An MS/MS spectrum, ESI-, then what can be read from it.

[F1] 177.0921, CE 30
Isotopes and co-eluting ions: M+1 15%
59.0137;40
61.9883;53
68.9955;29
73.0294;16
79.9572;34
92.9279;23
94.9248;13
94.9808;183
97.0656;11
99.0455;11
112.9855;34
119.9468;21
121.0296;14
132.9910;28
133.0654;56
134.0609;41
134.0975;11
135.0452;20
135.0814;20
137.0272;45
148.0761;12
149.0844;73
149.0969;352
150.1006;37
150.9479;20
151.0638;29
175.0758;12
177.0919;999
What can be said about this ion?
The ion is C11H13O2-. RT = 12.6 min.
Peaks: m/z 59.0137 C2H3O2- | m/z 73.0294 C3H5O2- | m/z 121.0296 C7H5O2- (C4H8 lost) | m/z 133.0654 C9H9O- (C2H4O lost) | m/z 135.0452 C8H7O2- (C3H6 lost) | m/z 135.0814 C9H11O- (C2H2O lost) | m/z 149.0969 C10H13O- (CO lost) | m/z 177.0919 C11H13O2- (precursor)

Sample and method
Organism: Homo sapiens
MS platform: Thermo Q Exactive Orbitrap
Sample: material: blood serum; clinical group: treatment-resistant depression; treatment: placebo; sample source: Blood serum; chromatography: Reversed phase; ACQUITY UPLC BEH C18 (50 x 2.1 mm, 1.7 µm)
Data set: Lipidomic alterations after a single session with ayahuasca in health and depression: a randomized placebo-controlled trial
